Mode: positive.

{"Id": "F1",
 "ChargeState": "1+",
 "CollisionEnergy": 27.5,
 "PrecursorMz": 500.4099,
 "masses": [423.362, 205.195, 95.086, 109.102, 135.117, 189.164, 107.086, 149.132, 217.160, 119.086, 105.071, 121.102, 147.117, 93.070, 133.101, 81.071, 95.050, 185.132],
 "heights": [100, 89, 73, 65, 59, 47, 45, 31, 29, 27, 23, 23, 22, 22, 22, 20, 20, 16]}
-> Composition C32H54NO3+; not identified further. Likely class: Prenol lipids. Estimated probability 1.00.
Annotated peaks: m/z 81.071 C6H9+ | m/z 93.070 C7H9+ | m/z 95.050 C6H7O+ | m/z 95.086 C7H11+ | m/z 105.071 C8H9+ | m/z 107.086 C8H11+ | m/z 109.102 C8H13+ | m/z 119.086 C9H11+ | m/z 121.102 C9H13+ | m/z 133.101 C10H13+ | m/z 135.117 C10H15+ | m/z 147.117 C11H15+ | m/z 149.132 C11H17+ | m/z 185.132 C14H17+ | m/z 189.164 C14H21+ | m/z 205.195 C15H25+ | m/z 217.160 C15H21O+ | m/z 423.362 C30H47O+ (C2H7NO2 lost)

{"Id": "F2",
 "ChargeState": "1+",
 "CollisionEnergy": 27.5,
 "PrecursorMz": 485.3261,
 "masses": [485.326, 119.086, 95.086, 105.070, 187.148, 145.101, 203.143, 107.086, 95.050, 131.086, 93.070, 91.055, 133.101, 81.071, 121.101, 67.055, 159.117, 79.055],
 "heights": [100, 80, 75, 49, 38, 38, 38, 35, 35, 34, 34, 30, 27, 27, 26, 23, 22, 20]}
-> Level 3: related to the [M+H-H2O]+ ion of Asiatic Acid, CC1CCC2(C(=O)O)CCC3(C)C(=CCC4C5(C)CC(O)C(O)C(C)(CO)C5CCC43C)C2C1C, with +O -H2 (+13.9793 Da). That gives C30H45O5+. Reads as CH2 oxidized to a carbonyl. The formula is firmer than the structure.
Annotated peaks: m/z 67.055 C5H7+ | m/z 79.055 C6H7+ | m/z 81.071 C6H9+ | m/z 91.055 C7H7+ | m/z 93.070 C7H9+ | m/z 95.050 C6H7O+ | m/z 95.086 C7H11+ | m/z 105.070 C8H9+ | m/z 107.086 C8H11+ | m/z 119.086 C9H11+ | m/z 121.101 C9H13+ | m/z 131.086 C10H11+ | m/z 133.101 C10H13+ | m/z 145.101 C11H13+ | m/z 159.117 C12H15+ | m/z 187.148 C14H19+ | m/z 203.143 C14H19O+ | m/z 485.326 C30H45O5+ (precursor)

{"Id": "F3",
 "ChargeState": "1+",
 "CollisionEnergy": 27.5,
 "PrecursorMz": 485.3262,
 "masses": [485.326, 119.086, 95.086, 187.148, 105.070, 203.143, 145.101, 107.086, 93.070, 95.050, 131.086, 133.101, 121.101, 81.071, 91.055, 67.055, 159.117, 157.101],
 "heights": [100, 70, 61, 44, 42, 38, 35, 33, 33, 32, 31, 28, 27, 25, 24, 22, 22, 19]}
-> Level 3: related to the [M+H-H2O]+ ion of Asiatic Acid, CC1CCC2(C(=O)O)CCC3(C)C(=CCC4C5(C)CC(O)C(O)C(C)(CO)C5CCC43C)C2C1C, with +O -H2 (+13.9793 Da). That gives C30H45O5+. Most simply CH2 oxidized to a carbonyl, position undetermined. The scaffold is a hypothesis.
Annotated peaks: m/z 67.055 C5H7+ | m/z 81.071 C6H9+ | m/z 91.055 C7H7+ | m/z 93.070 C7H9+ | m/z 95.050 C6H7O+ | m/z 95.086 C7H11+ | m/z 105.070 C8H9+ | m/z 107.086 C8H11+ | m/z 119.086 C9H11+ | m/z 121.101 C9H13+ | m/z 131.086 C10H11+ | m/z 133.101 C10H13+ | m/z 145.101 C11H13+ | m/z 157.101 C12H13+ | m/z 159.117 C12H15+ | m/z 187.148 C14H19+ | m/z 203.143 C14H19O+ | m/z 485.326 C30H45O5+ (precursor)

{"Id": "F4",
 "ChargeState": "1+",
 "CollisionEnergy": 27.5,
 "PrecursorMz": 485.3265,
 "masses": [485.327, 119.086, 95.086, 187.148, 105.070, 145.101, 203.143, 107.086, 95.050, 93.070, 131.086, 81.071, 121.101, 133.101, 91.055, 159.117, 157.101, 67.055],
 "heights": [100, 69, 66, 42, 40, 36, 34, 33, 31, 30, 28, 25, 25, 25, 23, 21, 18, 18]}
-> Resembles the [M+H-H2O]+ spectrum of Asiatic Acid (CC1CCC2(C(=O)O)CCC3(C)C(=CCC4C5(C)CC(O)C(O)C(C)(CO)C5CCC43C)C2C1C, m/z 471.3469); the precursor differs by +O -H2. That gives C30H45O5+. Suggests CH2 oxidized to a carbonyl. The scaffold is a hypothesis.
Annotated peaks: m/z 67.055 C5H7+ | m/z 81.071 C6H9+ | m/z 91.055 C7H7+ | m/z 93.070 C7H9+ | m/z 95.050 C6H7O+ | m/z 95.086 C7H11+ | m/z 105.070 C8H9+ | m/z 107.086 C8H11+ | m/z 119.086 C9H11+ | m/z 121.101 C9H13+ | m/z 131.086 C10H11+ | m/z 133.101 C10H13+ | m/z 145.101 C11H13+ | m/z 157.101 C12H13+ | m/z 159.117 C12H15+ | m/z 187.148 C14H19+ | m/z 203.143 C14H19O+ | m/z 485.327 C30H45O5+ (precursor)

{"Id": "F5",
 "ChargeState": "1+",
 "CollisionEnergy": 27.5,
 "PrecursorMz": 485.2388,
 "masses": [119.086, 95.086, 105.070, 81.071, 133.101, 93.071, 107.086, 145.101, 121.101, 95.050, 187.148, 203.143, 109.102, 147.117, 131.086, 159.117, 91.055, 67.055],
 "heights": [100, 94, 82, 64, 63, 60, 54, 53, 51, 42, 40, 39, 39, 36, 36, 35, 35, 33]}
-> Composition C24H37O10+; not identified further. Estimated probability 0.98.
Annotated peaks: m/z 67.055 C5H7+ | m/z 81.071 C6H9+ | m/z 91.055 C7H7+ | m/z 93.071 C7H9+ | m/z 95.050 C6H7O+ | m/z 95.086 C7H11+ | m/z 105.070 C8H9+ | m/z 107.086 C8H11+ | m/z 109.102 C8H13+ | m/z 119.086 C9H11+ | m/z 121.101 C9H13+ | m/z 131.086 C10H11+ | m/z 133.101 C10H13+ | m/z 145.101 C11H13+ | m/z 147.117 C11H15+ | m/z 159.117 C12H15+ | m/z 187.148 C14H19+ | m/z 203.143 C14H19O+

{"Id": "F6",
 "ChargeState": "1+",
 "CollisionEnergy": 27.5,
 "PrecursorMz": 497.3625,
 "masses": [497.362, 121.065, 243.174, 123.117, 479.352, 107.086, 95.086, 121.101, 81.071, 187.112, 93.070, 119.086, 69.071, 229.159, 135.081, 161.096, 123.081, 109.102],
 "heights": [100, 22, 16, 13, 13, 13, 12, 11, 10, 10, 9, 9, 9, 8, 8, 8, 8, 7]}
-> Composition C32H49O4+; not identified further. Estimated probability 1.00.
Annotated peaks: m/z 69.071 C5H9+ | m/z 81.071 C6H9+ | m/z 93.070 C7H9+ | m/z 95.086 C7H11+ | m/z 107.086 C8H11+ | m/z 109.102 C8H13+ | m/z 119.086 C9H11+ | m/z 121.065 C8H9O+ | m/z 121.101 C9H13+ | m/z 123.081 C8H11O+ | m/z 123.117 C9H15+ | m/z 135.081 C9H11O+ | m/z 161.096 C11H13O+ | m/z 187.112 C13H15O+ | m/z 229.159 C16H21O+ | m/z 243.174 C17H23O+ | m/z 479.352 C32H47O3+ (H2O lost) | m/z 497.362 C32H49O4+ (precursor)

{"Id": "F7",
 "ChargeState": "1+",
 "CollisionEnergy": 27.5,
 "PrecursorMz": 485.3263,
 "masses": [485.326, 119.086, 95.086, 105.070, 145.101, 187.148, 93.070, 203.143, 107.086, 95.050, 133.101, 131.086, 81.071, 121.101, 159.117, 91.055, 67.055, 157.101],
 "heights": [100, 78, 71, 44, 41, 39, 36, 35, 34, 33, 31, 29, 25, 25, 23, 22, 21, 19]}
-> Level 3: related to the [M+H-H2O]+ ion of Asiatic Acid, CC1CCC2(C(=O)O)CCC3(C)C(=CCC4C5(C)CC(O)C(O)C(C)(CO)C5CCC43C)C2C1C, with +O -H2 (+13.9793 Da). Ion formula C30H45O5+. Most simply CH2 oxidized to a carbonyl, position undetermined. The scaffold is a hypothesis.
Annotated peaks: m/z 67.055 C5H7+ | m/z 81.071 C6H9+ | m/z 91.055 C7H7+ | m/z 93.070 C7H9+ | m/z 95.050 C6H7O+ | m/z 95.086 C7H11+ | m/z 105.070 C8H9+ | m/z 107.086 C8H11+ | m/z 119.086 C9H11+ | m/z 121.101 C9H13+ | m/z 131.086 C10H11+ | m/z 133.101 C10H13+ | m/z 145.101 C11H13+ | m/z 157.101 C12H13+ | m/z 159.117 C12H15+ | m/z 187.148 C14H19+ | m/z 203.143 C14H19O+ | m/z 485.326 C30H45O5+ (precursor)

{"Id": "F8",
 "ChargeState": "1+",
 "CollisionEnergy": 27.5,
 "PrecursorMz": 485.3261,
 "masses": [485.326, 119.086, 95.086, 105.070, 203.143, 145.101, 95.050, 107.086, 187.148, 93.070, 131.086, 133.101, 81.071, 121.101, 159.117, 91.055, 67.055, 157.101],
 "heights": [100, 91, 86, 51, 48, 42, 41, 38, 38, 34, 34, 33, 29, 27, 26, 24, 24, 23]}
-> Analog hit: Asiatic Acid | CC1CCC2(C(=O)O)CCC3(C)C(=CCC4C5(C)CC(O)C(O)C(C)(CO)C5CCC43C)C2C1C | [M+H-H2O]+ | delta +13.9793 | +O -H2. That gives C30H45O5+. Most simply CH2 oxidized to a carbonyl, position undetermined. Treat the relationship as a lead only.
Annotated peaks: m/z 67.055 C5H7+ | m/z 81.071 C6H9+ | m/z 91.055 C7H7+ | m/z 93.070 C7H9+ | m/z 95.050 C6H7O+ | m/z 95.086 C7H11+ | m/z 105.070 C8H9+ | m/z 107.086 C8H11+ | m/z 119.086 C9H11+ | m/z 121.101 C9H13+ | m/z 131.086 C10H11+ | m/z 133.101 C10H13+ | m/z 145.101 C11H13+ | m/z 157.101 C12H13+ | m/z 159.117 C12H15+ | m/z 187.148 C14H19+ | m/z 203.143 C14H19O+ | m/z 485.326 C30H45O5+ (precursor)

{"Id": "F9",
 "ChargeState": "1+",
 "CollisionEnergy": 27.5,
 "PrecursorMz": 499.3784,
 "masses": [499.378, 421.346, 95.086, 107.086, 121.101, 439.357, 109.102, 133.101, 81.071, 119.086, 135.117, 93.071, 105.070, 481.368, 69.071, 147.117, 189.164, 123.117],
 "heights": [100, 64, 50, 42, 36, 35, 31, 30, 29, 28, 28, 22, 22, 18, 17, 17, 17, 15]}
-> Composition C32H51O4+; not identified further. Likely class: Prenol lipids. Estimated probability 1.00.
Annotated peaks: m/z 69.071 C5H9+ | m/z 81.071 C6H9+ | m/z 93.071 C7H9+ | m/z 95.086 C7H11+ | m/z 105.070 C8H9+ | m/z 107.086 C8H11+ | m/z 109.102 C8H13+ | m/z 119.086 C9H11+ | m/z 121.101 C9H13+ | m/z 123.117 C9H15+ | m/z 133.101 C10H13+ | m/z 135.117 C10H15+ | m/z 147.117 C11H15+ | m/z 189.164 C14H21+ | m/z 421.346 C30H45O+ (C2H6O3 lost) | m/z 439.357 C30H47O2+ (C2H4O2 lost) | m/z 481.368 C32H49O3+ (H2O lost) | m/z 499.378 C32H51O4+ (precursor)

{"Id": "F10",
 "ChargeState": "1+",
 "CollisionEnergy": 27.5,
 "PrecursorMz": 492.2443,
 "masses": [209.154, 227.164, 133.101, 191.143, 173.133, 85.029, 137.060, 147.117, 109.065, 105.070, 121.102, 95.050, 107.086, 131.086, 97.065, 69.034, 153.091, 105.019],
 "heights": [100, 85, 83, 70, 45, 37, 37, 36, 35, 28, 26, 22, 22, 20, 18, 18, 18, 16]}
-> Composition C22H38NO11+; not identified further. Estimated probability 0.99.
Annotated peaks: m/z 69.034 C4H5O+ | m/z 85.029 C4H5O2+ | m/z 95.050 C6H7O+ | m/z 97.065 C6H9O+ | m/z 105.019 C3H5O4+ | m/z 105.070 C8H9+ | m/z 107.086 C8H11+ | m/z 109.065 C7H9O+ | m/z 121.102 C9H13+ | m/z 131.086 C10H11+ | m/z 133.101 C10H13+ | m/z 137.060 C8H9O2+ | m/z 147.117 C11H15+ | m/z 153.091 C9H13O2+ | m/z 173.133 C13H17+ | m/z 191.143 C13H19O+ | m/z 209.154 C13H21O2+ | m/z 227.164 C13H23O3+

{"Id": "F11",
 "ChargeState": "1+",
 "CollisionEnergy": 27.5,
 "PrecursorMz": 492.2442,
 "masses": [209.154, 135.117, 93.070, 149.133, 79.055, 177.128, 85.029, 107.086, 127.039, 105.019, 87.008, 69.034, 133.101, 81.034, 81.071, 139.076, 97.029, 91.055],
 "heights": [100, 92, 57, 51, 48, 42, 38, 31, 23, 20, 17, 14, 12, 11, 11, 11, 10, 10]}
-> C22H38NO11+; most likely C22H34O11 as [M+NH4]+. No structure assigned. Estimated probability 0.98.
Possible structures for C22H34O11 [M+NH4]+ (probability): CCC=CCC1C(CC(=O)OC)CCC1OC1OC(COC(=O)CC(=O)O)C(O)C(O)C1O (in silico), p=0.15 | not listed, p=0.85
Annotated peaks: m/z 69.034 C4H5O+ | m/z 79.055 C6H7+ | m/z 81.034 C5H5O+ | m/z 81.071 C6H9+ | m/z 85.029 C4H5O2+ | m/z 87.008 C3H3O3+ | m/z 91.055 C7H7+ | m/z 93.070 C7H9+ | m/z 97.029 C5H5O2+ | m/z 105.019 C3H5O4+ | m/z 107.086 C8H11+ | m/z 127.039 C6H7O3+ | m/z 133.101 C10H13+ | m/z 135.117 C10H15+ | m/z 139.076 C8H11O2+ | m/z 149.133 C11H17+ | m/z 177.128 C12H17O+ | m/z 209.154 C13H21O2+

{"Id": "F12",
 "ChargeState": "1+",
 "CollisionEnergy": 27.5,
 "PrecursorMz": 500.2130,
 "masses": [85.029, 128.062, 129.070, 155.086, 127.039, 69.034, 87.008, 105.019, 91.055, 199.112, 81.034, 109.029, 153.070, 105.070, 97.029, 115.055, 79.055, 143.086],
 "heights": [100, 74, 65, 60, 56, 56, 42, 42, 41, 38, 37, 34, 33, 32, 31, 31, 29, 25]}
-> C23H34NO11+; most likely C23H30O11 as [M+NH4]+. No structure assigned. Estimated probability 0.98.
Annotated peaks: m/z 69.034 C4H5O+ | m/z 79.055 C6H7+ | m/z 81.034 C5H5O+ | m/z 85.029 C4H5O2+ | m/z 87.008 C3H3O3+ | m/z 91.055 C7H7+ | m/z 97.029 C5H5O2+ | m/z 105.019 C3H5O4+ | m/z 105.070 C8H9+ | m/z 109.029 C6H5O2+ | m/z 115.055 C9H7+ | m/z 127.039 C6H7O3+ | m/z 128.062 C10H8+• | m/z 129.070 C10H9+ | m/z 143.086 C11H11+ | m/z 153.070 C12H9+ | m/z 155.086 C12H11+ | m/z 199.112 C14H15O+

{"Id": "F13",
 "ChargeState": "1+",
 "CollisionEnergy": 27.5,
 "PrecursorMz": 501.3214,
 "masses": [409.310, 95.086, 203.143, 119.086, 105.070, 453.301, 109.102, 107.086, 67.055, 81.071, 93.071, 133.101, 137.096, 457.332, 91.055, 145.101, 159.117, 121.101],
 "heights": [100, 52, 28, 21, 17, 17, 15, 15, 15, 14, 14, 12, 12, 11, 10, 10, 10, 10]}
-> Composition C30H45O6+; not identified further. Estimated probability 1.00.
Annotated peaks: m/z 67.055 C5H7+ | m/z 81.071 C6H9+ | m/z 91.055 C7H7+ | m/z 93.071 C7H9+ | m/z 95.086 C7H11+ | m/z 105.070 C8H9+ | m/z 107.086 C8H11+ | m/z 109.102 C8H13+ | m/z 119.086 C9H11+ | m/z 121.101 C9H13+ | m/z 133.101 C10H13+ | m/z 137.096 C9H13O+ | m/z 145.101 C11H13+ | m/z 159.117 C12H15+ | m/z 203.143 C14H19O+ | m/z 409.310 C28H41O2+ (C2H4O4 lost) | m/z 453.301 C29H41O4+ (CH4O2 lost) | m/z 457.332 C29H45O4+ (CO2 lost)

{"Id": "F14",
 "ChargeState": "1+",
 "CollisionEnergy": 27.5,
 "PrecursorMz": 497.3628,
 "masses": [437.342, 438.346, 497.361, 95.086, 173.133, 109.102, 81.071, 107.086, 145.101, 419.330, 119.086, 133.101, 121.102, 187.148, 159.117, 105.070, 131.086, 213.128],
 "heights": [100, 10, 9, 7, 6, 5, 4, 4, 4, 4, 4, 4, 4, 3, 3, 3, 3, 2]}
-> Composition C32H49O4+; not identified further. Estimated probability 1.00.
Annotated peaks: m/z 81.071 C6H9+ | m/z 95.086 C7H11+ | m/z 107.086 C8H11+ | m/z 109.102 C8H13+ | m/z 145.101 C11H13+ | m/z 173.133 C13H17+ | m/z 437.342 C30H45O2+ (C2H4O2 lost) | m/z 497.361 C32H49O4+ (precursor)

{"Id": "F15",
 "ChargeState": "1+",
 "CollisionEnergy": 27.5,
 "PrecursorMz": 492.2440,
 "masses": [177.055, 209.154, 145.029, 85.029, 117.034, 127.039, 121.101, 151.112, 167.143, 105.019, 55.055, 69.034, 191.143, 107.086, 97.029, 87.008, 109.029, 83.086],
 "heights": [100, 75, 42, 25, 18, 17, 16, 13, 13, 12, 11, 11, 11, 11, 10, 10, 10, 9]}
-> C22H38NO11+; most likely C22H34O11 as [M+NH4]+. No structure assigned. Estimated probability 0.95.
Annotated peaks: m/z 55.055 C4H7+ | m/z 69.034 C4H5O+ | m/z 83.086 C6H11+ | m/z 85.029 C4H5O2+ | m/z 87.008 C3H3O3+ | m/z 97.029 C5H5O2+ | m/z 105.019 C3H5O4+ | m/z 107.086 C8H11+ | m/z 109.029 C6H5O2+ | m/z 117.034 C8H5O+ | m/z 121.101 C9H13+ | m/z 127.039 C6H7O3+ | m/z 145.029 C9H5O2+ | m/z 151.112 C10H15O+ | m/z 167.143 C11H19O+ | m/z 177.055 C10H9O3+ | m/z 191.143 C13H19O+ | m/z 209.154 C13H21O2+

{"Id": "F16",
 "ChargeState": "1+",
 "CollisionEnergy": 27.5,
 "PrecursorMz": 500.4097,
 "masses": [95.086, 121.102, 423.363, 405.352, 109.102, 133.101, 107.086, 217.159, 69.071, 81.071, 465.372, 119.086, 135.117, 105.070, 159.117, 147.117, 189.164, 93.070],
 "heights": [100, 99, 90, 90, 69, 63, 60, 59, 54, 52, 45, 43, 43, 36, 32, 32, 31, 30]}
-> C32H54NO3+; most likely C32H50O3 as [M+NH4]+. No structure assigned. Likely class: Prenol lipids. Estimated probability 0.90.
Annotated peaks: m/z 69.071 C5H9+ | m/z 81.071 C6H9+ | m/z 93.070 C7H9+ | m/z 95.086 C7H11+ | m/z 105.070 C8H9+ | m/z 107.086 C8H11+ | m/z 109.102 C8H13+ | m/z 119.086 C9H11+ | m/z 121.102 C9H13+ | m/z 133.101 C10H13+ | m/z 135.117 C10H15+ | m/z 147.117 C11H15+ | m/z 159.117 C12H15+ | m/z 189.164 C14H21+ | m/z 217.159 C15H21O+ | m/z 405.352 C30H45+ (C2H9NO3 lost) | m/z 423.363 C30H47O+ (C2H7NO2 lost)

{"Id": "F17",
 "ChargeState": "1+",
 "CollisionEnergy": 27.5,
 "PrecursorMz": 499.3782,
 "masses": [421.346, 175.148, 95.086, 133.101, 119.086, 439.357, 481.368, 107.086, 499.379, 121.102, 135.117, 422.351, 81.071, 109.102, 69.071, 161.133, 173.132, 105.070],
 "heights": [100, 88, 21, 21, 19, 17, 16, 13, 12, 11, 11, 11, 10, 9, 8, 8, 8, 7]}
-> Composition C32H51O4+; not identified further. Likely class: Prenol lipids. Estimated probability 1.00.
Annotated peaks: m/z 69.071 C5H9+ | m/z 81.071 C6H9+ | m/z 95.086 C7H11+ | m/z 105.070 C8H9+ | m/z 107.086 C8H11+ | m/z 109.102 C8H13+ | m/z 119.086 C9H11+ | m/z 121.102 C9H13+ | m/z 133.101 C10H13+ | m/z 135.117 C10H15+ | m/z 161.133 C12H17+ | m/z 173.132 C13H17+ | m/z 175.148 C13H19+ | m/z 421.346 C30H45O+ (C2H6O3 lost) | m/z 481.368 C32H49O3+ (H2O lost) | m/z 499.379 C32H51O4+ (precursor)

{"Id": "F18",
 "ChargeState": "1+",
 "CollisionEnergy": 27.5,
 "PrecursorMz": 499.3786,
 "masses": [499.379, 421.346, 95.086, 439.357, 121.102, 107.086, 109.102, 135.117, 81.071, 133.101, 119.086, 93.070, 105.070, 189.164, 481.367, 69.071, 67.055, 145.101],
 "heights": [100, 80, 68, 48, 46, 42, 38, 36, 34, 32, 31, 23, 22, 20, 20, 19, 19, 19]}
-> Composition C32H51O4+; not identified further. Likely class: Prenol lipids. Estimated probability 1.00.
Annotated peaks: m/z 67.055 C5H7+ | m/z 69.071 C5H9+ | m/z 81.071 C6H9+ | m/z 93.070 C7H9+ | m/z 95.086 C7H11+ | m/z 105.070 C8H9+ | m/z 107.086 C8H11+ | m/z 109.102 C8H13+ | m/z 119.086 C9H11+ | m/z 121.102 C9H13+ | m/z 133.101 C10H13+ | m/z 135.117 C10H15+ | m/z 145.101 C11H13+ | m/z 189.164 C14H21+ | m/z 421.346 C30H45O+ (C2H6O3 lost) | m/z 439.357 C30H47O2+ (C2H4O2 lost) | m/z 499.379 C32H51O4+ (precursor)

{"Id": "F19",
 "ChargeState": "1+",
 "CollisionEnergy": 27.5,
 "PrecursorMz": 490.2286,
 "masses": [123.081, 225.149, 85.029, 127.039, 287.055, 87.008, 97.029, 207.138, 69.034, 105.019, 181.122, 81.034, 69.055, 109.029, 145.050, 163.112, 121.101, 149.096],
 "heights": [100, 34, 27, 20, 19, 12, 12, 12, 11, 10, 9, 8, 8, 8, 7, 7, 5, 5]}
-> C22H36NO11+; most likely C22H32O11 as [M+NH4]+. No structure assigned. Estimated probability 0.95.
Annotated peaks: m/z 69.034 C4H5O+ | m/z 81.034 C5H5O+ | m/z 85.029 C4H5O2+ | m/z 87.008 C3H3O3+ | m/z 97.029 C5H5O2+ | m/z 105.019 C3H5O4+ | m/z 109.029 C6H5O2+ | m/z 121.101 C9H13+ | m/z 123.081 C8H11O+ | m/z 127.039 C6H7O3+ | m/z 145.050 C6H9O4+ | m/z 149.096 C10H13O+ | m/z 163.112 C11H15O+ | m/z 181.122 C11H17O2+ | m/z 207.138 C13H19O2+ | m/z 225.149 C13H21O3+

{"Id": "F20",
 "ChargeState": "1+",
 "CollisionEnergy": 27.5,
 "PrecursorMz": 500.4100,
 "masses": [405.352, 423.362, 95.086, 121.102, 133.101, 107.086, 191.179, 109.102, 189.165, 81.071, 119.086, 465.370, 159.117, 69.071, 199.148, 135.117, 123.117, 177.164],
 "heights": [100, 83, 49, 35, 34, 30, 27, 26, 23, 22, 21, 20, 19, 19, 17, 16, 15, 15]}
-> C32H54NO3+; most likely C32H50O3 as [M+NH4]+. No structure assigned. Likely class: Prenol lipids. Estimated probability 0.90.
Annotated peaks: m/z 69.071 C5H9+ | m/z 81.071 C6H9+ | m/z 95.086 C7H11+ | m/z 107.086 C8H11+ | m/z 109.102 C8H13+ | m/z 119.086 C9H11+ | m/z 121.102 C9H13+ | m/z 123.117 C9H15+ | m/z 133.101 C10H13+ | m/z 135.117 C10H15+ | m/z 159.117 C12H15+ | m/z 177.164 C13H21+ | m/z 189.165 C14H21+ | m/z 191.179 C14H23+ | m/z 199.148 C15H19+ | m/z 405.352 C30H45+ (C2H9NO3 lost) | m/z 423.362 C30H47O+ (C2H7NO2 lost)

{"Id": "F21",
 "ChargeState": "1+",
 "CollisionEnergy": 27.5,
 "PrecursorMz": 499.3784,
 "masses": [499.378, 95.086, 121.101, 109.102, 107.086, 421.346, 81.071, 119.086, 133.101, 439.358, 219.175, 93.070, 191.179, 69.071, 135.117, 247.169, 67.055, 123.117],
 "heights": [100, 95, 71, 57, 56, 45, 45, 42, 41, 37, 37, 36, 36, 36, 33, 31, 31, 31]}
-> Composition C32H51O4+; not identified further. Likely class: Prenol lipids. Estimated probability 1.00.
Annotated peaks: m/z 67.055 C5H7+ | m/z 69.071 C5H9+ | m/z 81.071 C6H9+ | m/z 93.070 C7H9+ | m/z 95.086 C7H11+ | m/z 107.086 C8H11+ | m/z 109.102 C8H13+ | m/z 119.086 C9H11+ | m/z 121.101 C9H13+ | m/z 123.117 C9H15+ | m/z 133.101 C10H13+ | m/z 135.117 C10H15+ | m/z 191.179 C14H23+ | m/z 219.175 C15H23O+ | m/z 247.169 C16H23O2+ | m/z 421.346 C30H45O+ (C2H6O3 lost) | m/z 439.358 C30H47O2+ (C2H4O2 lost) | m/z 499.378 C32H51O4+ (precursor)

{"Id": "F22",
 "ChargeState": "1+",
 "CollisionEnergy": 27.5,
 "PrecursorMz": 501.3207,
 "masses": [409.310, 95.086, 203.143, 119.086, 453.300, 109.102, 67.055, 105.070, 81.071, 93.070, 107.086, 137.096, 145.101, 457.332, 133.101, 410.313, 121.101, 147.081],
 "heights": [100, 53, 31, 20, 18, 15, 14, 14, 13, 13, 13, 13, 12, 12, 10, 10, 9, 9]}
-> Composition C30H45O6+; not identified further. Estimated probability 1.00.
Annotated peaks: m/z 67.055 C5H7+ | m/z 81.071 C6H9+ | m/z 93.070 C7H9+ | m/z 95.086 C7H11+ | m/z 105.070 C8H9+ | m/z 107.086 C8H11+ | m/z 109.102 C8H13+ | m/z 119.086 C9H11+ | m/z 121.101 C9H13+ | m/z 133.101 C10H13+ | m/z 137.096 C9H13O+ | m/z 145.101 C11H13+ | m/z 147.081 C10H11O+ | m/z 203.143 C14H19O+ | m/z 409.310 C28H41O2+ (C2H4O4 lost) | m/z 453.300 C29H41O4+ (CH4O2 lost) | m/z 457.332 C29H45O4+ (CO2 lost)

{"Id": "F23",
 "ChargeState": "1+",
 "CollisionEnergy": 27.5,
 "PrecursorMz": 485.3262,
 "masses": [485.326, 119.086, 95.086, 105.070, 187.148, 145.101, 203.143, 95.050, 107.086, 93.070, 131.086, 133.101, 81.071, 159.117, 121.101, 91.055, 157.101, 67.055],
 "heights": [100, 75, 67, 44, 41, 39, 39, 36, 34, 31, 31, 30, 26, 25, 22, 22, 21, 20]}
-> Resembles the [M+H-H2O]+ spectrum of Asiatic Acid (CC1CCC2(C(=O)O)CCC3(C)C(=CCC4C5(C)CC(O)C(O)C(C)(CO)C5CCC43C)C2C1C, m/z 471.3469); the precursor differs by +O -H2. That gives C30H45O5+. Reads as CH2 oxidized to a carbonyl. The formula is firmer than the structure.
Annotated peaks: m/z 67.055 C5H7+ | m/z 81.071 C6H9+ | m/z 91.055 C7H7+ | m/z 93.070 C7H9+ | m/z 95.050 C6H7O+ | m/z 95.086 C7H11+ | m/z 105.070 C8H9+ | m/z 107.086 C8H11+ | m/z 119.086 C9H11+ | m/z 121.101 C9H13+ | m/z 131.086 C10H11+ | m/z 133.101 C10H13+ | m/z 145.101 C11H13+ | m/z 157.101 C12H13+ | m/z 159.117 C12H15+ | m/z 187.148 C14H19+ | m/z 203.143 C14H19O+ | m/z 485.326 C30H45O5+ (precursor)

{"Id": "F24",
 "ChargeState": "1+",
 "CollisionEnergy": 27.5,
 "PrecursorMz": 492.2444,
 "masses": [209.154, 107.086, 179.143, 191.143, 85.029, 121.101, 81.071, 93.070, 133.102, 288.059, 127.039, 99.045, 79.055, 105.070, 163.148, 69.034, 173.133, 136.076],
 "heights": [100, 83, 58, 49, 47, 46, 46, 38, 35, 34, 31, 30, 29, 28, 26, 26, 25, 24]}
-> Composition C22H38NO11+; not identified further. Estimated probability 0.99.
Annotated peaks: m/z 69.034 C4H5O+ | m/z 79.055 C6H7+ | m/z 81.071 C6H9+ | m/z 85.029 C4H5O2+ | m/z 93.070 C7H9+ | m/z 99.045 C5H7O2+ | m/z 105.070 C8H9+ | m/z 107.086 C8H11+ | m/z 121.101 C9H13+ | m/z 127.039 C6H7O3+ | m/z 133.102 C10H13+ | m/z 163.148 C12H19+ | m/z 173.133 C13H17+ | m/z 179.143 C12H19O+ | m/z 191.143 C13H19O+ | m/z 209.154 C13H21O2+

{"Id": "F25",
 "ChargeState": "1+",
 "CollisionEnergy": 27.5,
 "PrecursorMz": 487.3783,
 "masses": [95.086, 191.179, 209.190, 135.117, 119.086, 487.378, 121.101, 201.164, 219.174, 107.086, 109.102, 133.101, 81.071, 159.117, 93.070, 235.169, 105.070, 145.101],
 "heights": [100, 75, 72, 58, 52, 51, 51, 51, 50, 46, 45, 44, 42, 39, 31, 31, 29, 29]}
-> Composition C31H51O4+; not identified further. Likely class: Prenol lipids. Estimated probability 1.00.
Annotated peaks: m/z 81.071 C6H9+ | m/z 93.070 C7H9+ | m/z 95.086 C7H11+ | m/z 105.070 C8H9+ | m/z 107.086 C8H11+ | m/z 109.102 C8H13+ | m/z 119.086 C9H11+ | m/z 121.101 C9H13+ | m/z 133.101 C10H13+ | m/z 135.117 C10H15+ | m/z 145.101 C11H13+ | m/z 159.117 C12H15+ | m/z 191.179 C14H23+ | m/z 201.164 C15H21+ | m/z 209.190 C14H25O+ | m/z 219.174 C15H23O+ | m/z 235.169 C15H23O2+ | m/z 487.378 C31H51O4+ (precursor)

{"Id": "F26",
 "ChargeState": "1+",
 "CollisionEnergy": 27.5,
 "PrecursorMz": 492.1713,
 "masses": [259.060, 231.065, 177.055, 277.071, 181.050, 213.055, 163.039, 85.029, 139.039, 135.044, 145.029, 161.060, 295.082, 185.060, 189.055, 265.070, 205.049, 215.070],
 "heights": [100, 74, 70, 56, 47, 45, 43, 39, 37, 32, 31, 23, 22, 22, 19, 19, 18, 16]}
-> C20H30NO13+; most likely C20H26O13 as [M+NH4]+. No structure assigned. Estimated probability 0.94.
Annotated peaks: m/z 85.029 C4H5O2+ | m/z 135.044 C8H7O2+ | m/z 139.039 C7H7O3+ | m/z 145.029 C9H5O2+ | m/z 161.060 C10H9O2+ | m/z 163.039 C9H7O3+ | m/z 177.055 C10H9O3+ | m/z 181.050 C9H9O4+ | m/z 185.060 C12H9O2+ | m/z 189.055 C11H9O3+ | m/z 205.049 C11H9O4+ | m/z 213.055 C13H9O3+ | m/z 215.070 C13H11O3+ | m/z 231.065 C13H11O4+ | m/z 259.060 C14H11O5+ | m/z 295.082 C14H15O7+

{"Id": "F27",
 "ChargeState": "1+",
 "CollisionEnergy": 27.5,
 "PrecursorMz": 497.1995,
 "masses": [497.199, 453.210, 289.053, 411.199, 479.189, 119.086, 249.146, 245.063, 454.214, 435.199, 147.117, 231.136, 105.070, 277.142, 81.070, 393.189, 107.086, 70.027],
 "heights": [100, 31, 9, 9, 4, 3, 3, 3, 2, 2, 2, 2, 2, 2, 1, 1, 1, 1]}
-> C22H34NaO11+; most likely C22H34O11 as [M+Na]+. No structure assigned. Estimated probability 0.90.
Annotated peaks: m/z 81.070 C6H9+ | m/z 105.070 C8H9+ | m/z 107.086 C8H11+ | m/z 119.086 C9H11+ | m/z 147.117 C11H15+ | m/z 231.136 C13H20NaO2+ | m/z 245.063 C8H14NaO7+ | m/z 249.146 C13H22NaO3+ | m/z 277.142 C14H22NaO4+ | m/z 393.189 C19H30NaO7+ | m/z 435.199 C21H32NaO8+ (CH2O3 lost) | m/z 453.210 C21H34NaO9+ (CO2 lost) | m/z 479.189 C22H32NaO10+ (H2O lost) | m/z 497.199 C22H34NaO11+ (precursor)

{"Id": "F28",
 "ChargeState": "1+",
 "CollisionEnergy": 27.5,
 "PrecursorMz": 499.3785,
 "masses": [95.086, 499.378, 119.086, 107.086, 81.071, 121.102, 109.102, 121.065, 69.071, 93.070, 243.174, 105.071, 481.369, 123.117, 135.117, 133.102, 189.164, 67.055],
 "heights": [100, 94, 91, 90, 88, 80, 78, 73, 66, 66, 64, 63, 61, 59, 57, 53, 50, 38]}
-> Composition C32H51O4+; not identified further. Likely class: Prenol lipids. Estimated probability 1.00.
Annotated peaks: m/z 67.055 C5H7+ | m/z 69.071 C5H9+ | m/z 81.071 C6H9+ | m/z 93.070 C7H9+ | m/z 95.086 C7H11+ | m/z 105.071 C8H9+ | m/z 107.086 C8H11+ | m/z 109.102 C8H13+ | m/z 119.086 C9H11+ | m/z 121.065 C8H9O+ | m/z 121.102 C9H13+ | m/z 123.117 C9H15+ | m/z 133.102 C10H13+ | m/z 135.117 C10H15+ | m/z 189.164 C14H21+ | m/z 481.369 C32H49O3+ (H2O lost) | m/z 499.378 C32H51O4+ (precursor)

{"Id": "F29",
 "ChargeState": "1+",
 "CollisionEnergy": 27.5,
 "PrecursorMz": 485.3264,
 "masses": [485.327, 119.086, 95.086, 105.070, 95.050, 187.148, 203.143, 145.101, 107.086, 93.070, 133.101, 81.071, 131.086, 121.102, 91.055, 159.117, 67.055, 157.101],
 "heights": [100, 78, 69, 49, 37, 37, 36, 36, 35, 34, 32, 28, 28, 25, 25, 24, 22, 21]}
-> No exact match. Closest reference: Asiatic Acid, CC1CCC2(C(=O)O)CCC3(C)C(=CCC4C5(C)CC(O)C(O)C(C)(CO)C5CCC43C)C2C1C ([M+H-H2O]+ 471.3469), shifted by +13.9793 (+O -H2). Ion formula C30H45O5+. Reads as CH2 oxidized to a carbonyl. The link is tentative.
Annotated peaks: m/z 67.055 C5H7+ | m/z 81.071 C6H9+ | m/z 91.055 C7H7+ | m/z 93.070 C7H9+ | m/z 95.050 C6H7O+ | m/z 95.086 C7H11+ | m/z 105.070 C8H9+ | m/z 107.086 C8H11+ | m/z 119.086 C9H11+ | m/z 121.102 C9H13+ | m/z 131.086 C10H11+ | m/z 133.101 C10H13+ | m/z 145.101 C11H13+ | m/z 157.101 C12H13+ | m/z 159.117 C12H15+ | m/z 187.148 C14H19+ | m/z 203.143 C14H19O+ | m/z 485.327 C30H45O5+ (precursor)

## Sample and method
Organism listed for the study: Platycodon grandiflorus
Instrument: Q Exactive
Data set: Reference metabolome of Platycodon grandiflorus, several tissues, redundant spectra removed
